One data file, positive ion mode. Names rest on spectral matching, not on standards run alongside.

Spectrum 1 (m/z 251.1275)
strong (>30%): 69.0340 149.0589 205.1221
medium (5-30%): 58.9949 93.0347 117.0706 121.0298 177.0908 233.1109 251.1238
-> Fragments: 205.1221 C13H17O2+, 149.0589 C9H9O2+, 69.0340 C4H5O+. The ion is C14H19O4+. Estimated probability 0.99.

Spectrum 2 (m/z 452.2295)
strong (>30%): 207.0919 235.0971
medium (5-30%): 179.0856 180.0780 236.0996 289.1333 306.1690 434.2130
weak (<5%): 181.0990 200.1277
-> Main product ions: 306.1690 C17H24NO4+, 207.0919 C14H11N2+, 179.0856 C14H11+. [M+H]+ of C24H29N5O4. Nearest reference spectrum Valeryl-4-hydroxyvalsartan, CC(O)CCC(=O)N(Cc1ccc(-c2ccccc2-c2nn[nH]n2)cc1)C(C(=O)O)C(C)C; the fit is partial, so an isomer is as likely.

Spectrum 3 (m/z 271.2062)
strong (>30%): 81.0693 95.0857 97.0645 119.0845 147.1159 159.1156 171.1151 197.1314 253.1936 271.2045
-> Peaks explained: 253.1936 C19H25+, 97.0645 C6H9O+, 81.0693 C6H9+. The ion is C19H27O+. Class: Steroids and steroid derivatives. Estimated probability 1.00.
Possible structures (probability): Dehydroepiandrosterone, CC12CCC3C(CC=C4CC(O)CCC43C)C1CCC2=O as [M+H-H2O]+: 0.30 | CC12CCCC=C1CCC1C2=CCC2(C)C(=O)CCC12 as [M+H]+: 0.07 | CC12CCC3C(C(O)C=C4CCCCC43C)C1CCC2=O as [M+H-H2O]+: 0.05 | CC12CCC3C(CC=C4CCCC(O)C43C)C1CCC2=O as [M+H-H2O]+: 0.04 | CC12CCC3C(CC=C4CCC(O)CC43C)C1CCC2=O as [M+H-H2O]+: 0.03 | something else: 0.51

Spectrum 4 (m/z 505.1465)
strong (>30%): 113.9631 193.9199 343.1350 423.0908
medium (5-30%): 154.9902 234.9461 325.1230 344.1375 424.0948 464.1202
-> Unknown.

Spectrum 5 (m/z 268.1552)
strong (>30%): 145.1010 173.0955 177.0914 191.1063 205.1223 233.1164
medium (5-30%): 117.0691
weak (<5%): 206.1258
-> Peaks explained: 233.1164 C14H17O3+, 173.0955 C12H13O+, 145.1010 C11H13+. Ion C14H22NO4+, likely [M+NH4]+ of C14H18O4; structure open. Estimated probability 0.97.
Possible structures for C14H18O4 [M+NH4]+ (probability): COC(=O)C(C)c1ccc(CC(C)C(=O)O)cc1 (in silico): 0.17 | something else: 0.83

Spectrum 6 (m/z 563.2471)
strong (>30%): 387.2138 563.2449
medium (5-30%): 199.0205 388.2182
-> Peaks explained: 387.2138 C21H32NaO5+, 199.0205 C6H8NaO6+. Ion C27H40NaO11+, likely [M+Na]+ of C27H40O11; structure open. Estimated probability 0.98.
Possible structures for C27H40O11 [M+Na]+ (probability): Tetrahydroaldosterone-3-glucuronide, CC12CCC(OC3OC(C(=O)O)C(O)C(O)C3O)CC1CCC1C2C2CC3(C(O)O2)C(C(=O)CO)CCC13: 0.17 | CC12CCC(O)CC1CCC1C2C(=O)CC2(C)C1CCC2(O)C(=O)COC1OC(C(=O)O)C(O)C(O)C1O: 0.12 | something else: 0.71

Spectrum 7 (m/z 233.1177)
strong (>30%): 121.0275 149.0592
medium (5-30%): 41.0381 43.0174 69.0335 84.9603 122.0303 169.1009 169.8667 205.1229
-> Main product ions: 205.1229 C13H17O2+, 169.1009 C13H13+, 149.0592 C9H9O2+, 121.0275 C7H5O2+, 69.0335 C4H5O+, 41.0381 C3H5+. The ion is C14H17O3+. Estimated probability 0.99.

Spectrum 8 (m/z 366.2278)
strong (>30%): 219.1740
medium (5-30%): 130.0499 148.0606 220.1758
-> Fragments: 219.1740 C15H23O+, 148.0606 C5H10NO4+, 130.0499 C5H8NO3+. The ion is C20H32NO5+. Estimated probability 0.95.

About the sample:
Species: Homo sapiens
Instrument: 6545 Q-TOF LC/MS
Study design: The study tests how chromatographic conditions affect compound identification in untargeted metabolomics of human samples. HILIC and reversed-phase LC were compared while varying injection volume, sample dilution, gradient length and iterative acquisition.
Run details: dose: 40 uL injection
Project: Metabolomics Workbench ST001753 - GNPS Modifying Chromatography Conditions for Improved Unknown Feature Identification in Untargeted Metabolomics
